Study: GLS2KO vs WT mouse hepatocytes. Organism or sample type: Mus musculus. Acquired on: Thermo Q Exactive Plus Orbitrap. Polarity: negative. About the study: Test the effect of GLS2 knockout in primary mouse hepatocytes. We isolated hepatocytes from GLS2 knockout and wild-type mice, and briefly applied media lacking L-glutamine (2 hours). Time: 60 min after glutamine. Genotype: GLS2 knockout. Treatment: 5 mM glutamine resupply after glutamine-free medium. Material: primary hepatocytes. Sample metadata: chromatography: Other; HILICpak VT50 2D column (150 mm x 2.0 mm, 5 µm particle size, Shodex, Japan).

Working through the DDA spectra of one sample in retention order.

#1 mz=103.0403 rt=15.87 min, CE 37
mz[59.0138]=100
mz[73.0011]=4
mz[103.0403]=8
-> The ion is C4H7O3-. Estimated probability 1.00.
Peaks: m/z 103.0403 C4H7O3- precursor; m/z 59.0138 C2H3O2- loss of C2H4O

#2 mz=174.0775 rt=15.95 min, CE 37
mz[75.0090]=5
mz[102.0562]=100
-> Ion C7H12NO4-, likely [M-H]- of C7H13NO4; structure open. Likely class: Carboxylic acids and derivatives. Estimated probability 0.98.
Peaks: m/z 102.0562 C4H8NO2- loss of C3H4O2; m/z 75.0090 C2H3O3- loss of C5H9NO

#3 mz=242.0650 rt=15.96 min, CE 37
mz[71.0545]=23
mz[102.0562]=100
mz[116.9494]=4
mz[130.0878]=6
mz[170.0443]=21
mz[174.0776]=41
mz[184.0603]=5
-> Ion C8H13NNaO6-, likely [M-H+HCOONa]- of C7H13NO4; structure open. Likely class: Carboxylic acids and derivatives. This ion alone may not settle the call. Estimated probability 0.92.
Peaks: m/z 184.0603 C6H11NNaO4- loss of C2H2O2; m/z 174.0776 C7H12NO4- loss of CHNaO2; m/z 170.0443 C5H9NNaO4- loss of C3H4O2; m/z 130.0878 C6H12NO2- loss of C2HNaO4; m/z 102.0562 C4H8NO2- loss of C4H5NaO4

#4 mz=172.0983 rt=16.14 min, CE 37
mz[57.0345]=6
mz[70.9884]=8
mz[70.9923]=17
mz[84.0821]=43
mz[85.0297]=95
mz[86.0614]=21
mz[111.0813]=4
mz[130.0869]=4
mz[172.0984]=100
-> The ion is C8H14NO3-. Estimated probability 1.00.
Peaks: m/z 172.0984 C8H14NO3- precursor; m/z 130.0869 C6H12NO2- loss of C2H2O; m/z 111.0813 C7H11O- loss of CH3NO2; m/z 86.0614 C4H8NO- loss of C4H6O2; m/z 85.0297 C4H5O2- loss of C4H9NO; m/z 84.0821 C5H10N- loss of C3H4O3; m/z 57.0345 C3H5O- loss of C5H9NO2

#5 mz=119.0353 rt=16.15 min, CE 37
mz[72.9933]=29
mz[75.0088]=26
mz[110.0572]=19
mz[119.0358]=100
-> The ion is C4H7O4-. Estimated probability 1.00.
Peaks: m/z 119.0358 C4H7O4- precursor; m/z 75.0088 C2H3O3- loss of C2H4O; m/z 72.9933 C2HO3- loss of C2H6O

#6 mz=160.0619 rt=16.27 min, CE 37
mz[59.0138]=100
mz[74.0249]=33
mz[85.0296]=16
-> The ion is C6H10NO4-. Estimated probability 1.00.
Peaks: m/z 85.0296 C4H5O2- loss of C2H5NO2; m/z 74.0249 C2H4NO2- loss of C4H6O2; m/z 59.0138 C2H3O2- loss of C4H7NO2

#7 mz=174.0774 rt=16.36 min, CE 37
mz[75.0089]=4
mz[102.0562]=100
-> Ion C7H12NO4-, likely [M-H]- of C7H13NO4; structure open. Likely class: Carboxylic acids and derivatives. Estimated probability 0.98.
Peaks: m/z 102.0562 C4H8NO2- loss of C3H4O2; m/z 75.0089 C2H3O3- loss of C5H9NO

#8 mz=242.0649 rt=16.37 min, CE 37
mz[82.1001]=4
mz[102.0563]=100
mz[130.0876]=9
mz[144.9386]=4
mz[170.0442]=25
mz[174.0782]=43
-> Ion C8H13NNaO6-, likely [M-H+HCOONa]- of C7H13NO4; structure open. Likely class: Carboxylic acids and derivatives. This ion alone may not settle the call. Estimated probability 0.92.
Peaks: m/z 174.0782 C7H12NO4- loss of CHNaO2; m/z 170.0442 C5H9NNaO4- loss of C3H4O2; m/z 130.0876 C6H12NO2- loss of C2HNaO4; m/z 102.0563 C4H8NO2- loss of C4H5NaO4
